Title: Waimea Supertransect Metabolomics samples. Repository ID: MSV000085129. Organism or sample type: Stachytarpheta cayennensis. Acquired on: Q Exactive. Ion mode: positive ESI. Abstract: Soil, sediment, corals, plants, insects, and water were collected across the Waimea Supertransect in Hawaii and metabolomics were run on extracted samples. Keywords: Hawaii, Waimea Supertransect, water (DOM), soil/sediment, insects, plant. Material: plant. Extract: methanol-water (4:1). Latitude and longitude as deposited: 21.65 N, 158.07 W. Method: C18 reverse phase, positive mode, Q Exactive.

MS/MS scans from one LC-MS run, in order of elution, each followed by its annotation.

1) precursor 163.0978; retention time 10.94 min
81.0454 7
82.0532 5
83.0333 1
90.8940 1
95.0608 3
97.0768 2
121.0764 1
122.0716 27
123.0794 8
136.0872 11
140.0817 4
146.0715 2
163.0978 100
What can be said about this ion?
Composition C8H11N4+; not identified further.
Assigned peaks: 163.0978: C8H11N4+ precursor; 146.0715: C8H8N3+ (loss of NH3); 136.0872: C7H10N3+ (loss of HCN); 123.0794: C6H9N3+•; 122.0716: C6H8N3+ (loss of C2H3N); 121.0764: C7H9N2+ (loss of CH2N2); 97.0768: C5H9N2+ (loss of C3H2N2); 95.0608: C5H7N2+ (loss of C3H4N2); 81.0454: C4H5N2+ (loss of C4H6N2)

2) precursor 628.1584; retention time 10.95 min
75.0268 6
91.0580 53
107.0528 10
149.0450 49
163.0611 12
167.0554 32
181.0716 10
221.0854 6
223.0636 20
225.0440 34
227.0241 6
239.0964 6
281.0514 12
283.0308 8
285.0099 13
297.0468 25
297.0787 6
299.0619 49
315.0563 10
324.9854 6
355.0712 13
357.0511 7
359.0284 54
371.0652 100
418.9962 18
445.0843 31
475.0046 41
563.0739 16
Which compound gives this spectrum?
Unknown.

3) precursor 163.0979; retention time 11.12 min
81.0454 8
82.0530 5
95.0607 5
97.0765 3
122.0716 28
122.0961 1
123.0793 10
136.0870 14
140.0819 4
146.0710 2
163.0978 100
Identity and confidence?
Composition C8H11N4+; not identified further.
Assigned peaks: 163.0978: C8H11N4+ precursor; 146.0710: C8H8N3+ (loss of NH3); 136.0870: C7H10N3+ (loss of HCN); 123.0793: C6H9N3+•; 122.0716: C6H8N3+ (loss of C2H3N); 97.0765: C5H9N2+ (loss of C3H2N2); 95.0607: C5H7N2+ (loss of C3H4N2); 81.0454: C4H5N2+ (loss of C4H6N2)

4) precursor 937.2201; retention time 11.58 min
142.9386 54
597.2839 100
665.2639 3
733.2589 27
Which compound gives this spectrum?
Unknown.

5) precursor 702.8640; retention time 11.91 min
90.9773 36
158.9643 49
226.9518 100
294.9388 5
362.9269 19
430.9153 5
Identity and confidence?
No confident match or formula.

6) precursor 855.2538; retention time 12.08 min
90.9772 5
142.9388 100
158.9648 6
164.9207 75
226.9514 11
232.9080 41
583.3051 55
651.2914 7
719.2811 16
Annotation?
No annotation.

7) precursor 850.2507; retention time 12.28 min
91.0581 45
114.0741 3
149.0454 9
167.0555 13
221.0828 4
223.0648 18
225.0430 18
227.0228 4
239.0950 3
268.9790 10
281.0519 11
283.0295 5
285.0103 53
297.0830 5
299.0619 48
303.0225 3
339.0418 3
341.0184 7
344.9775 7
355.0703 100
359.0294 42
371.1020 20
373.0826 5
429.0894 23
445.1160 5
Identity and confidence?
No confident match or formula.

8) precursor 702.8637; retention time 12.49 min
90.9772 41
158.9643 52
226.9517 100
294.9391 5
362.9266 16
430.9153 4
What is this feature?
Unknown.

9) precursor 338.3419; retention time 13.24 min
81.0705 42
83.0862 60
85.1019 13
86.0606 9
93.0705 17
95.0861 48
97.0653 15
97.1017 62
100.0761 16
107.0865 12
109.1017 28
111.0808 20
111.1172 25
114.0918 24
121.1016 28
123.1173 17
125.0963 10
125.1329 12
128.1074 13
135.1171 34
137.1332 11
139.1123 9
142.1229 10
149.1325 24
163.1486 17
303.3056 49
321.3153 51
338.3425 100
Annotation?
C22H44NO+; most likely C22H43NO as [M+H]+. No structure assigned.
Assigned peaks: 338.3425: C22H44NO+ precursor; 321.3153: C22H41O+ (loss of NH3); 303.3056: C22H39+ (loss of H2O + NH3); 163.1486: C12H19+; 149.1325: C11H17+; 142.1229: C8H16NO+; 139.1123: C9H15O+; 137.1332: C10H17+; 135.1171: C10H15+; 128.1074: C7H14NO+; 125.1329: C9H17+; 125.0963: C8H13O+; 123.1173: C9H15+; 121.1016: C9H13+; 114.0918: C6H12NO+; 111.1172: C8H15+; 111.0808: C7H11O+; 109.1017: C8H13+; 107.0865: C8H11+; 100.0761: C5H10NO+; 97.1017: C7H13+; 97.0653: C6H9O+; 95.0861: C7H11+; 93.0705: C7H9+; 86.0606: C4H8NO+; 85.1019: C6H13+; 83.0862: C6H11+; 81.0705: C6H9+

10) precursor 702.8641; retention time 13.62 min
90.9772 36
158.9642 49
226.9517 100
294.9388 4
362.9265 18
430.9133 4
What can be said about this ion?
Not annotated.

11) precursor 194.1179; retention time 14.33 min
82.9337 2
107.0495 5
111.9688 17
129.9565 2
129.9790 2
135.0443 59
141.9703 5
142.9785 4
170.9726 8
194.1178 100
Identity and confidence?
Composition C11H16NO2+; not identified further.
Assigned peaks: 194.1178: C11H16NO2+ precursor; 135.0443: C8H7O2+ (loss of C3H9N); 107.0495: C7H7O+ (loss of C4H9NO)
Candidates for C11H16NO2 [M]+, with the chance of each: (4-carboxyphenyl)methyl-trimethylazanium, C[N+](C)(C)Cc1ccc(C(=O)O)cc1: 0.37; something else: 0.63

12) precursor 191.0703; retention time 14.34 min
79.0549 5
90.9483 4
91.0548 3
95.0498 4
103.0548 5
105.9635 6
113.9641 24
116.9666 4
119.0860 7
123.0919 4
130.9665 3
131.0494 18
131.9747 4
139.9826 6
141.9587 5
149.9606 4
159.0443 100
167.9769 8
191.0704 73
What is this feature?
Composition C11H11O3+; not identified further.
Assigned peaks: 191.0704: C11H11O3+ precursor; 159.0443: C10H7O2+ (loss of CH4O); 131.0494: C9H7O+ (loss of C2H4O2); 119.0860: C9H11+ (loss of C2O3); 103.0548: C8H7+ (loss of C3H4O3); 79.0549: C6H7+

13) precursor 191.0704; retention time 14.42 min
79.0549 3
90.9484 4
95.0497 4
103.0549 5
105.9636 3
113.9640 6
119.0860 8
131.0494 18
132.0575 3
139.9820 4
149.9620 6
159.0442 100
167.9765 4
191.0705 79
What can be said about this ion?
Composition C11H11O3+; not identified further.
Assigned peaks: 191.0705: C11H11O3+ precursor; 159.0442: C10H7O2+ (loss of CH4O); 131.0494: C9H7O+ (loss of C2H4O2); 119.0860: C9H11+ (loss of C2O3); 103.0549: C8H7+ (loss of C3H4O3)

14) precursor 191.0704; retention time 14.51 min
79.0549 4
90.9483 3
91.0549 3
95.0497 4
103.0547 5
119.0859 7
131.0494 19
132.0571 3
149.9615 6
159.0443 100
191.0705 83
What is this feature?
Composition C11H11O3+; not identified further.
Assigned peaks: 191.0705: C11H11O3+ precursor; 159.0443: C10H7O2+ (loss of CH4O); 131.0494: C9H7O+ (loss of C2H4O2); 119.0859: C9H11+ (loss of C2O3); 103.0547: C8H7+ (loss of C3H4O3)

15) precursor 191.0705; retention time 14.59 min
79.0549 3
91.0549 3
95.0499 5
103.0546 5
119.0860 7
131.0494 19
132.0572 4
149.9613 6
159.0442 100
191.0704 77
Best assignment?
Composition C11H11O3+; not identified further.
Assigned peaks: 191.0704: C11H11O3+ precursor; 159.0442: C10H7O2+ (loss of CH4O); 131.0494: C9H7O+ (loss of C2H4O2); 119.0860: C9H11+ (loss of C2O3); 103.0546: C8H7+ (loss of C3H4O3); 95.0499: C6H7O+ (loss of C5H4O2)

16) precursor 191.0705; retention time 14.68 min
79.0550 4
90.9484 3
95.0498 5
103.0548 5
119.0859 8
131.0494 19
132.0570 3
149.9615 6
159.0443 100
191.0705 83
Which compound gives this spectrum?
Composition C11H11O3+; not identified further.
Assigned peaks: 191.0705: C11H11O3+ precursor; 159.0443: C10H7O2+ (loss of CH4O); 131.0494: C9H7O+ (loss of C2H4O2); 119.0859: C9H11+ (loss of C2O3); 103.0548: C8H7+ (loss of C3H4O3); 95.0498: C6H7O+ (loss of C5H4O2)

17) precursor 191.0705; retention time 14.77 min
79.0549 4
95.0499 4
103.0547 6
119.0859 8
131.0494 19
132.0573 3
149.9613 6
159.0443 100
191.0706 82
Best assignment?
Composition C11H11O3+; not identified further.
Assigned peaks: 191.0706: C11H11O3+ precursor; 159.0443: C10H7O2+ (loss of CH4O); 131.0494: C9H7O+ (loss of C2H4O2); 119.0859: C9H11+ (loss of C2O3); 103.0547: C8H7+ (loss of C3H4O3)

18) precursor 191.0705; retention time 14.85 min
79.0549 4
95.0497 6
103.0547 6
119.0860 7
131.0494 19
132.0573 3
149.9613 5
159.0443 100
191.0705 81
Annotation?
Composition C11H11O3+; not identified further.
Assigned peaks: 191.0705: C11H11O3+ precursor; 159.0443: C10H7O2+ (loss of CH4O); 131.0494: C9H7O+ (loss of C2H4O2); 119.0860: C9H11+ (loss of C2O3); 103.0547: C8H7+ (loss of C3H4O3); 95.0497: C6H7O+ (loss of C5H4O2)

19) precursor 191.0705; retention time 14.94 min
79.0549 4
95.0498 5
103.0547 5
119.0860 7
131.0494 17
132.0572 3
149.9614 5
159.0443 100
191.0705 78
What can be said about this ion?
Composition C11H11O3+; not identified further.
Assigned peaks: 191.0705: C11H11O3+ precursor; 159.0443: C10H7O2+ (loss of CH4O); 131.0494: C9H7O+ (loss of C2H4O2); 119.0860: C9H11+ (loss of C2O3); 103.0547: C8H7+ (loss of C3H4O3); 95.0498: C6H7O+ (loss of C5H4O2)
